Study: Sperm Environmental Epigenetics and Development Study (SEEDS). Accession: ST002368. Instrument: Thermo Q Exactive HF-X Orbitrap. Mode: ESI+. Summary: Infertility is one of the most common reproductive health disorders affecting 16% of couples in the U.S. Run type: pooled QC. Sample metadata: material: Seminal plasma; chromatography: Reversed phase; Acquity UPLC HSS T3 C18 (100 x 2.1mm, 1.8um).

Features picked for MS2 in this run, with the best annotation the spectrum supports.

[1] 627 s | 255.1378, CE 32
strong, > 30 % at m/z 84.9599 139.0728 143.0857 [C11H11+] 171.0806 [C12H11O+ (C5H8O lost)] 171.1171 [C13H15+ (C4H4O2 lost)] 181.1018 [C14H13+ (C3H6O2 lost)] 195.1159 209.1324 [C16H17+ (CH2O2 lost)] 213.1270 [C15H17O+ (C2H2O lost)] 237.1202 237.1662 240.9380 241.0372.
medium, 10–30 % at m/z 129.0705 [C10H9+] 159.0808 [C11H11O+ (C6H8O lost)] 167.0857 [C13H11+ (C4H8O2 lost)] 173.1316 225.0430.
Interpretation: Composition C17H19O2+; not identified further. Another ion of the same compound would help confirm this. Confidence 0.92.

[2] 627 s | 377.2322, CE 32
strong, > 30 % at m/z 131.0857 [C10H11+] 169.1026 287.1959 305.1944 323.1998 [C22H27O2+ (3 H2O lost)] 341.2124 [C22H29O3+ (2 H2O lost)] 359.2330.
medium, 10–30 % at m/z 81.0699 [C6H9+] 93.0700 [C7H9+] 95.0857 [C7H11+] 105.0704 [C8H9+] 143.0857 [C11H11+] 145.1021 [C11H13+] 155.0866 [C12H11+] 157.1028 183.1180 [C14H15+] 185.1336 [C14H17+] 315.1974.
Interpretation: Composition C22H33O5+; not identified further. Confidence 1.00.

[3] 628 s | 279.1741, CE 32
strong, > 30 % at m/z 279.1742 [precursor].
medium, 10–30 % at m/z 261.1635 [C20H21+ (H2O lost)].
weak, ≤ 10 % at m/z 145.1013 [C11H13+] 149.0233 167.0854 [C13H11+] 181.1005 [C14H13+ (C6H10O lost)] 193.1010 [C15H13+ (C5H10O lost)] 195.1174 [C15H15+ (C5H8O lost)] 197.1328 [C15H17+ (C5H6O lost)] 205.1007 [C16H13+ (C4H10O lost)] 209.0963 [C15H13O+ (C5H10 lost)] 211.1127 [C15H15O+ (C5H8 lost)] 219.1165 [C17H15+ (C3H8O lost)] 221.1325 [C17H17+ (C3H6O lost)] 223.1101 235.1499 237.1277 [C17H17O+ (C3H6 lost)] 251.1865.
Interpretation: Composition C20H23O+; not identified further. Another ion of the same compound would help confirm this. Confidence 0.98.

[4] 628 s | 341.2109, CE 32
strong, > 30 % at m/z 323.2011 [C22H27O2+ (H2O lost)] 341.2130 [precursor].
medium, 10–30 % at m/z 305.1895 [C22H25O+ (2 H2O lost)].
weak, ≤ 10 % at m/z 81.0702 [C6H9+] 93.0699 [C7H9+] 95.0856 [C7H11+] 129.0703 [C10H9+] 131.0859 [C10H11+] 143.0861 [C11H11+] 145.1023 155.0863 [C12H11+] 157.1013 [C12H13+] 169.1018 [C13H13+] 171.1174 [C13H15+] 181.1019 [C14H13+] 185.0967 [C13H13O+] 195.1173 [C15H15+] 239.1450.
Interpretation: Composition C22H29O3+; not identified further. Confidence 1.00.

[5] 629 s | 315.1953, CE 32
strong, > 30 % at m/z 297.1850 [C20H25O2+ (H2O lost)] 315.1948 [precursor].
medium, 10–30 % at m/z 117.0701 [C9H9+] 157.1015 [C12H13+] 159.0807 [C11H11O+] 199.1129 257.1526 279.1732.
weak, ≤ 10 % at m/z 81.0700 [C6H9+] 131.0863 [C10H11+] 143.0864 [C11H11+] 145.1019 [C11H13+] 173.0967 [C12H13O+] 185.0958 [C13H13O+] 211.1494 213.1273 [C15H17O+] 217.1229 [C14H17O2+ (C6H10O lost)] 239.1438 [C17H19O+ (C3H8O2 lost)].
Interpretation: Composition C20H27O3+; not identified further. Confidence 1.00.

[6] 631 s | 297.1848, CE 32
strong, > 30 % at m/z 297.1848 [precursor].
medium, 10–30 % at m/z 279.1736 [C20H23O+ (H2O lost)] 283.0295.
weak, ≤ 10 % at m/z 143.0858 [C11H11+] 155.0858 [C12H11+] 169.1024 171.1178 [C13H15+] 181.1011 [C14H13+] 183.1169 [C14H15+] 185.0961 [C13H13O+] 195.1177 [C15H15+] 199.1119 [C14H15O+ (C6H10O lost)] 201.1294 213.1260 253.8660 261.1658 265.0200 281.0515.
Interpretation: Composition C20H25O2+; not identified further. Confidence 1.00.

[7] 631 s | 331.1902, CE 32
strong, > 30 % at m/z 295.1705 [C20H23O2+ (2 H2O lost)] 313.1794 [C20H25O3+ (H2O lost)].
medium, 10–30 % at m/z 143.0863 [C11H11+] 157.1018 [C12H13+] 159.0812 [C11H11O+] 171.0814 [C12H11O+] 187.1121 [C13H15O+] 199.1132 211.1133 219.1165 [C17H15+] 229.1222 [C15H17O2+] 237.1264 255.1391 [C17H19O2+ (C3H8O2 lost)] 277.1598 [C20H21O+ (3 H2O lost)] 285.1858 [C19H25O2+ (CH2O2 lost)].
weak, ≤ 10 % at m/z 129.0706 [C10H9+] 131.0858 [C10H11+] 185.0962 [C13H13O+].
Interpretation: Composition C20H27O4+; not identified further. Confidence 1.00.

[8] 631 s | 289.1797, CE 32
strong, > 30 % at m/z 93.0700 [C7H9+] 225.1646 [C17H21+ (CH2O2 + H2O lost)] 271.1690 [C18H23O2+ (H2O lost)] 289.1787 [precursor].
medium, 10–30 % at m/z 81.0693 [C6H9+] 91.0544 [C7H7+] 95.0858 [C7H11+] 107.0851 [C8H11+] 131.0856 [C10H11+] 145.1013 [C11H13+] 169.0998 173.0980 183.1177 [C14H15+] 191.1076 243.0889 243.1766 253.1594 [C18H21O+ (2 H2O lost)].
weak, ≤ 10 % at m/z 143.0852 [C11H11+].
Interpretation: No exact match. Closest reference: 12,15-dihydroxy-7-methyl-8-oxabicyclo[11.3.0]hexadeca-2,10-dien-9-one, CC1CCCC=CC2CC(O)CC2C(O)C=CC(=O)O1 ([M+H-H2O]+ 263.1642), shifted by +26.0157 (+C2H2). Ion formula C18H25O3+. Treat the relationship as a lead only.

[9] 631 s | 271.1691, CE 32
strong, > 30 % at m/z 271.1685 [precursor].
medium, 10–30 % at m/z 225.1647 [C17H21+ (CH2O2 lost)] 253.1579 [C18H21O+ (H2O lost)].
weak, ≤ 10 % at m/z 81.0699 [C6H9+] 91.0541 [C7H7+] 93.0696 [C7H9+] 129.0703 [C10H9+] 131.0855 [C10H11+] 143.0859 [C11H11+] 145.1011 [C11H13+] 157.1018 [C12H13+] 169.1014 [C13H13+] 171.1161 [C13H15+] 183.1164 [C14H15+ (C4H8O2 lost)] 187.1112 [C13H15O+ (C5H8O lost)] 209.1325 [C16H17+ (C2H6O2 lost)] 211.1485 [C16H19+ (C2H4O2 lost)] 235.1483 [C18H19+ (2 H2O lost)].
Interpretation: Composition C18H23O2+; not identified further. Confidence 0.99.

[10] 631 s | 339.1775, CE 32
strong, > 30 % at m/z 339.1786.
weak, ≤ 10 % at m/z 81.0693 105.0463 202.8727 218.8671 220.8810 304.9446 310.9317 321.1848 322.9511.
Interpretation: No confident match or formula.

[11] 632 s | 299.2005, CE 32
strong, > 30 % at m/z 299.2003 [precursor].
medium, 10–30 % at m/z 159.1169 [C12H15+] 201.1280 [C14H17O+ (C6H10O lost)] 281.1910 [C20H25O+ (H2O lost)].
weak, ≤ 10 % at m/z 81.0698 [C6H9+] 93.0698 [C7H9+] 95.0853 [C7H11+] 105.0698 [C8H9+] 131.0857 [C10H11+] 143.0860 [C11H11+] 145.1014 [C11H13+] 157.1008 [C12H13+] 169.1016 [C13H13+] 171.1177 [C13H15+] 183.1172 [C14H15+] 187.1136 245.1534 [C16H21O2+ (C4H6 lost)] 263.1735.
Interpretation: Composition C20H27O2+; not identified further. Confidence 1.00.
Candidates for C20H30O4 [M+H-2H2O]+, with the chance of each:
Prostaglandin J2, CCCCCC(O)C=CC1C(=O)C=CC1CC=CCCCC(=O)O 12%
something else 88%

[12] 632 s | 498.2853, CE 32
strong, > 30 % at m/z 498.2863 [precursor].
medium, 10–30 % at m/z 108.0811 [C7H10N+] 398.1963 [C23H28NO5+].
weak, ≤ 10 % at m/z 106.0656 [C7H8N+] 118.0654 [C8H8N+] 121.0646 [C8H9O+] 132.0811 [C9H10N+] 164.0444 164.0712 [C9H10NO2+] 208.1703 [C13H22NO+] 226.1218 233.1418 234.1496 [C14H20NO2+] 271.1230 272.1291 [C16H18NO3+] 352.1896 [C19H28O6+•] 452.2802 [C28H38NO4+ (CH2O2 lost)] 480.2719.
Interpretation: Composition C29H40NO6+; not identified further. Confidence 0.98.

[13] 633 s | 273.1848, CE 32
strong, > 30 % at m/z 273.1847 [precursor].
medium, 10–30 % at m/z 129.0701 [C10H9+] 143.0856 [C11H11+] 157.1015 [C12H13+] 213.1642 [C16H21+ (C2H4O2 lost)] 220.8828 258.9005.
weak, ≤ 10 % at m/z 117.0701 [C9H9+] 131.0859 [C10H11+] 145.1022 [C11H13+] 171.1156 185.0972 [C13H13O+ (C5H12O lost)] 202.9130 203.1074 [C13H15O2+ (C5H10 lost)] 217.1234 [C14H17O2+ (C4H8 lost)] 218.8682 227.1809 255.1765.
Interpretation: Composition C18H25O2+; not identified further. Confidence 0.99.

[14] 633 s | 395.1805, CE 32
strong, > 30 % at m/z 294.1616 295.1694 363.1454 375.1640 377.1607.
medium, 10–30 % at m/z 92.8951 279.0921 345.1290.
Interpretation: No annotation.

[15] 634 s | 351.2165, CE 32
strong, > 30 % at m/z 297.1841 [C20H25O2+ (3 H2O lost)] 315.1963 [C20H27O3+ (2 H2O lost)] 333.2059 [C20H29O4+ (H2O lost)] 351.2170 [precursor].
medium, 10–30 % at m/z 69.0702 [C5H9+] 81.0702 [C6H9+] 119.0862 [C9H11+] 131.0864 [C10H11+] 145.1016 [C11H13+] 157.1017 [C12H13+] 171.1175 [C13H15+] 185.0965 [C13H13O+] 199.1133 217.1222 [C14H17O2+] 257.1516 263.2013 [C17H27O2+ (C3H4O3 lost)] 279.1759 287.2025.
Interpretation: Composition C20H31O5+; not identified further. Confidence 1.00.

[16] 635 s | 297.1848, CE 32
strong, > 30 % at m/z 297.1848 [precursor].
medium, 10–30 % at m/z 213.1274 [C15H17O+ (C5H8O lost)] 279.1746 [C20H23O+ (H2O lost)].
weak, ≤ 10 % at m/z 81.0700 [C6H9+] 129.0699 [C10H9+] 131.0855 [C10H11+] 143.0856 [C11H11+] 155.0853 [C12H11+] 157.1010 [C12H13+] 169.1011 [C13H13+] 171.1167 [C13H15+] 181.1009 [C14H13+] 183.1163 [C14H15+] 185.0960 [C13H13O+] 195.1174 [C15H15+] 199.1118 [C14H15O+ (C6H10O lost)] 201.1277 [C14H17O+ (C6H8O lost)] 261.1649 [C20H21+ (2 H2O lost)].
Interpretation: Composition C20H25O2+; not identified further. Confidence 1.00.

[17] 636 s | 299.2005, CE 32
strong, > 30 % at m/z 299.2010 [precursor].
medium, 10–30 % at m/z 159.1170 [C12H15+] 201.1276 [C14H17O+ (C6H10O lost)] 281.1911 [C20H25O+ (H2O lost)].
weak, ≤ 10 % at m/z 81.0699 [C6H9+] 93.0701 [C7H9+] 95.0857 [C7H11+] 105.0702 [C8H9+] 117.0699 [C9H9+] 129.0700 [C10H9+] 131.0857 [C10H11+] 145.1013 [C11H13+] 157.1012 [C12H13+] 159.0812 [C11H11O+] 171.1170 [C13H15+] 183.1165 [C14H15+] 187.1122 [C13H15O+] 271.2065 [C19H27O+ (CO lost)].
Interpretation: Composition C20H27O2+; not identified further. Confidence 1.00.

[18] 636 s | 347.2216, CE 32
strong, > 30 % at m/z 145.1013 [C11H13+] 279.1750 [C20H23O+ (CH8O3 lost)] 297.1849 [C20H25O2+ (CH6O2 lost)] 315.1968 [C20H27O3+ (CH4O lost)] 329.2164.
medium, 10–30 % at m/z 81.0700 [C6H9+] 95.0857 [C7H11+] 129.0700 [C10H9+] 131.0858 [C10H11+] 143.0861 [C11H11+] 157.1019 [C12H13+] 169.1018 [C13H13+] 171.1174 [C13H15+] 185.1331 [C14H17+] 189.0913 [C12H13O2+] 195.1169 213.1277 [C15H17O+] 231.1382 [C15H19O2+].
Interpretation: Composition C21H31O4+; not identified further. Confidence 1.00.

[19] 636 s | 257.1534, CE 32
strong, > 30 % at m/z 257.1528 [precursor].
medium, 10–30 % at m/z 117.0700 [C9H9+] 159.0806 [C11H11O+ (C6H10O lost)] 197.1324 [C15H17+ (C2H4O2 lost)] 239.1431 [C17H19O+ (H2O lost)].
weak, ≤ 10 % at m/z 129.0696 [C10H9+] 131.0857 [C10H11+] 143.0859 [C11H11+] 145.1016 [C11H13+] 155.0858 [C12H11+] 161.0964 [C11H13O+ (C6H8O lost)] 169.1012 [C13H13+ (C4H8O2 lost)] 171.0804 [C12H11O+ (C5H10O lost)] 173.0968 [C12H13O+ (C5H8O lost)] 211.1490 [C16H19+ (CH2O2 lost)] 221.1324 [C17H17+ (2 H2O lost)] 229.1590 [C16H21O+ (CO lost)] 242.9290.
Interpretation: Composition C17H21O2+; not identified further. Confidence 1.00.

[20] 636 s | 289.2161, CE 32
strong, > 30 % at m/z 289.2173 [precursor].
medium, 10–30 % at m/z 159.1167 [C12H15+].
weak, ≤ 10 % at m/z 69.0699 [C5H9+] 81.0700 [C6H9+] 93.0704 [C7H9+] 95.0859 [C7H11+] 105.0701 [C8H9+] 119.0859 [C9H11+] 121.0651 [C8H9O+] 131.0854 [C10H11+] 133.1010 [C10H13+] 145.1008 [C11H13+] 157.1015 [C12H13+] 161.0968 [C11H13O+] 173.0965 [C12H13O+] 173.1335 [C13H17+] 201.1275 [C14H17O+ (C5H12O lost)] 219.1378 [C14H19O2+ (C5H10 lost)].
Interpretation: Composition C19H29O2+; not identified further. Confidence 1.00.

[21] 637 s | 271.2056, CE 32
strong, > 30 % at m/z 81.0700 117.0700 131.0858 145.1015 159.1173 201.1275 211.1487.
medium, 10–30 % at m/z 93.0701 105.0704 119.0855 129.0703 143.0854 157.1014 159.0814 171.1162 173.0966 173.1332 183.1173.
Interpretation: Unassigned.

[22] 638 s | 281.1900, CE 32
strong, > 30 % at m/z 281.1903 [precursor].
medium, 10–30 % at m/z 201.1274 [C14H17O+ (C6H8 lost)].
weak, ≤ 10 % at m/z 81.0701 [C6H9+] 95.0856 [C7H11+] 143.0855 [C11H11+] 155.0858 [C12H11+] 157.1012 [C12H13+] 159.1169 [C12H15+] 169.1010 [C13H13+] 171.1171 [C13H15+] 183.1165 [C14H15+ (C6H10O lost)] 187.1116 [C13H15O+ (C7H10 lost)] 197.1329 [C15H17+ (C5H8O lost)] 199.1122 [C14H15O+ (C6H10 lost)] 213.1277 [C15H17O+ (C5H8 lost)] 225.1258 239.1853 263.1783.
Interpretation: Composition C20H25O+; not identified further. Confidence 0.97.

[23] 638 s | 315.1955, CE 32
strong, > 30 % at m/z 297.1846 [C20H25O2+ (H2O lost)] 315.1951 [precursor].
medium, 10–30 % at m/z 185.0959 [C13H13O+] 201.1274 [C14H17O+] 213.1277 [C15H17O+] 231.1379 [C15H19O2+ (C5H8O lost)] 279.1749 [C20H23O+ (2 H2O lost)].
weak, ≤ 10 % at m/z 69.0701 [C5H9+] 81.0698 [C6H9+] 129.0699 [C10H9+] 131.0862 [C10H11+] 157.1010 [C12H13+] 159.0814 [C11H11O+] 171.1169 [C13H15+] 173.0957 [C12H13O+] 199.1121 [C14H15O+] 217.1238 257.1531 [C17H21O2+ (C3H6O lost)].
Interpretation: Composition C20H27O3+; not identified further. Confidence 1.00.

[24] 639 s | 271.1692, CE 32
strong, > 30 % at m/z 81.0699 [C6H9+] 117.0701 [C9H9+] 131.0859 [C10H11+] 159.1167 [C12H15+] 201.1274 [C14H17O+ (C4H6O lost)] 211.1482 [C16H19+ (C2H4O2 lost)].
medium, 10–30 % at m/z 93.0699 [C7H9+] 105.0700 [C8H9+] 119.0857 [C9H11+] 129.0701 [C10H9+] 143.0859 [C11H11+] 145.0647 [C10H9O+] 145.1011 [C11H13+] 157.1014 [C12H13+] 159.0811 [C11H11O+] 171.1162 [C13H15+] 173.1325 [C13H17+ (C5H6O2 lost)] 183.1169 [C14H15+ (C4H8O2 lost)].
Interpretation: Composition C18H23O2+; not identified further. Confidence 0.95.

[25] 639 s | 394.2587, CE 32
strong, > 30 % at m/z 394.2592 [precursor].
weak, ≤ 10 % at m/z 71.0854 [C5H11+] 99.0810 [C6H11O+] 117.0701 [C9H9+] 159.1175 [C12H15+] 166.0863 [C9H12NO2+] 205.1243 234.1478 248.1656 [C15H22NO2+] 276.1616 280.1563 294.1695 [C16H24NO4+] 330.2438 [C21H32NO2+ (CH2O2 + H2O lost)] 348.2526 [C21H34NO3+ (CH2O2 lost)] 376.2615 377.1687 381.1618 392.1284.
Interpretation: Composition C22H36NO5+; not identified further. Confidence 0.99.

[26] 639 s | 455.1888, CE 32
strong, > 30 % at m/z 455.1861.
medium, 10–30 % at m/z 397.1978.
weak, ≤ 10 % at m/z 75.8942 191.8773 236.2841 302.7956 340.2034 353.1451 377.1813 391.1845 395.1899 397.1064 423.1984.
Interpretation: No annotation.

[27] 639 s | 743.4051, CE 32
strong, > 30 % at m/z 373.1685 391.1793 743.4053 [precursor].
medium, 10–30 % at m/z 355.1583 [C16H21F2N4O3+] 409.1898.
weak, ≤ 10 % at m/z 241.1102 329.1445 331.1212 337.1478 347.1481 349.1367 371.1509 405.1935 725.3973.
Interpretation: Level 4: C37H52F2N8O6 | [M+H]+.

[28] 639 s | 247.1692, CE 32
strong, > 30 % at m/z 187.1476 [C14H19+ (C2H4O2 lost)] 247.1693 [precursor].
medium, 10–30 % at m/z 117.0703 [C9H9+] 119.0855 [C9H11+] 131.0854 [C10H11+] 133.1011 [C10H13+] 145.1014 [C11H13+] 229.1595 [C16H21O+ (H2O lost)].
weak, ≤ 10 % at m/z 91.0547 [C7H7+] 105.0708 [C8H9+] 107.0859 [C8H11+] 133.0647 [C9H9O+] 159.1171 [C12H15+ (C4H8O2 lost)] 177.0921 [C11H13O2+ (C5H10 lost)] 185.1329 [C14H17+ (C2H6O2 lost)] 201.1270 [C14H17O+ (C2H6O lost)] 201.1638 [C15H21+ (CH2O2 lost)] 211.1487 [C16H19+ (2 H2O lost)].
Interpretation: Composition C16H23O2+; not identified further. Confidence 1.00.

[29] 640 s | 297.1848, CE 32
strong, > 30 % at m/z 297.1851 [precursor].
medium, 10–30 % at m/z 185.0966 [C13H13O+] 213.1277 [C15H17O+ (C5H8O lost)] 279.1745 [C20H23O+ (H2O lost)].
weak, ≤ 10 % at m/z 81.0700 [C6H9+] 93.0702 [C7H9+] 129.0700 [C10H9+] 155.0856 [C12H11+] 157.1014 [C12H13+] 169.1011 [C13H13+] 181.1022 [C14H13+] 195.1176 [C15H15+] 199.1119 [C14H15O+ (C6H10O lost)] 201.1277 [C14H17O+ (C6H8O lost)] 239.1427 [C17H19O+ (C3H6O lost)] 261.1645 [C20H21+ (2 H2O lost)] 281.0521 283.0289.
Interpretation: Composition C20H25O2+; not identified further. Confidence 1.00.
